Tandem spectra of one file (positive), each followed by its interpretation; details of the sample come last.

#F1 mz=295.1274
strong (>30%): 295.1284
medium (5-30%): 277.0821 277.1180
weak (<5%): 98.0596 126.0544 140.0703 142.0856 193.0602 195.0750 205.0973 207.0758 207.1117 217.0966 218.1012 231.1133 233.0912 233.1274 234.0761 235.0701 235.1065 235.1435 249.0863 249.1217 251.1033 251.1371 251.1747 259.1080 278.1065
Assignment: Ion formula C14H19N2O5+; adduct and structure open. Retention time: 0.9 min.

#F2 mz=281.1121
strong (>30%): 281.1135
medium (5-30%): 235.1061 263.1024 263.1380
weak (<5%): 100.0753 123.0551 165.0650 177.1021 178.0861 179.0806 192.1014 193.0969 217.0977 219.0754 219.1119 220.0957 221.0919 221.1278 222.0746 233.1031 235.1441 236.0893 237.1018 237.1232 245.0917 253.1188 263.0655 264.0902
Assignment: Ion formula C13H17N2O5+; adduct and structure open. Retention time: 0.9 min.

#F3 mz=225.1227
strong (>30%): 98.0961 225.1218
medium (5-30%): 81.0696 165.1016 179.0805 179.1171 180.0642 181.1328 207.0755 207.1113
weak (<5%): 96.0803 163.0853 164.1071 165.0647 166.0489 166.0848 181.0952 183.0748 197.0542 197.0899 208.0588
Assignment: Ion formula C11H17N2O3+; adduct and structure open. Retention time: 0.9 min.

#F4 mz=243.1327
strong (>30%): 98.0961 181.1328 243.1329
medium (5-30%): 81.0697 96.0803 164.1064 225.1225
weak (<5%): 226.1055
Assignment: Ion formula C11H19N2O4+; adduct and structure open. Retention time: 0.9 min.

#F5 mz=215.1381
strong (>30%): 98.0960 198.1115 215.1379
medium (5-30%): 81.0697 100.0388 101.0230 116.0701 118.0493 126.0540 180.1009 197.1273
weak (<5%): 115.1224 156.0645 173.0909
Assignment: Likely formula C10H18N2O3 ([M+H]+, ion C10H19N2O3+). Retention time: 0.9 min.

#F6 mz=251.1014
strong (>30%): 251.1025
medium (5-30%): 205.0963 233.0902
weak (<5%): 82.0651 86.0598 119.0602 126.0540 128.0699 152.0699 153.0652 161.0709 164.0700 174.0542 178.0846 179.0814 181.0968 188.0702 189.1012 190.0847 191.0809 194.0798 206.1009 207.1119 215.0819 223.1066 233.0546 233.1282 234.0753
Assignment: Ion formula C12H15N2O4+; adduct and structure open. Retention time: 0.9 min.

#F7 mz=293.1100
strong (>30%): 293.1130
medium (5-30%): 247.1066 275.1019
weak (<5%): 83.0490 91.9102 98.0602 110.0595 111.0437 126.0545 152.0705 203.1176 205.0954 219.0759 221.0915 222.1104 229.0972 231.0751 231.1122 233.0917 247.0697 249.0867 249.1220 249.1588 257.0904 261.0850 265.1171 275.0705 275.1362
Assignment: Ion formula C14H17N2O5+; adduct and structure open. Retention time: 0.9 min.

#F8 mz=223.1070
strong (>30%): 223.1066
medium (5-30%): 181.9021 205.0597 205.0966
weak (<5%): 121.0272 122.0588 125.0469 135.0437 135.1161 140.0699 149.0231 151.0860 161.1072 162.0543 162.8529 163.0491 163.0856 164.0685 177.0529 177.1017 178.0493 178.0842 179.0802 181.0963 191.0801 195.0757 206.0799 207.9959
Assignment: Ion formula C11H15N2O3+; adduct and structure open. Retention time: 1.0 min.

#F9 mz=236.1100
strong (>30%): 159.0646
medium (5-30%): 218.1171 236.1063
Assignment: Unknown. Retention time: 1.0 min.

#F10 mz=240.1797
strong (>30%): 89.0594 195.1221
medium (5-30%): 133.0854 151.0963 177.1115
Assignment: Likely formula C10H22O5 ([M+NH4]+, ion C10H26NO5+). Class: Organooxygen compounds. Retention time: 1.1 min.
Ranked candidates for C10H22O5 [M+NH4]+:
3,6,9,12-Tetraoxatetradecan-1-ol, CCOCCOCCOCCOCCO 43%
not listed 57%

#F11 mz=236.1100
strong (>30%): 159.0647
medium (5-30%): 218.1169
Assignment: Unknown. Retention time: 1.2 min.

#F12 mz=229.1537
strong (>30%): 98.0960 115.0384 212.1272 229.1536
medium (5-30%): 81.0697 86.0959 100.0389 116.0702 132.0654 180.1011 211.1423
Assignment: Likely formula C11H20N2O3 ([M+H]+, ion C11H21N2O3+). Retention time: 2.2 min.

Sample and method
Source given for the study: environmental samples
Mass spectrometer: Q Exactive
Setting: Amazon rain-forest soil
Method: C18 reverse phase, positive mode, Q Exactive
Extract: solid phase extraction (PPL), methanol
Material: soil dissolved organic matter
Dataset: Soil DOM
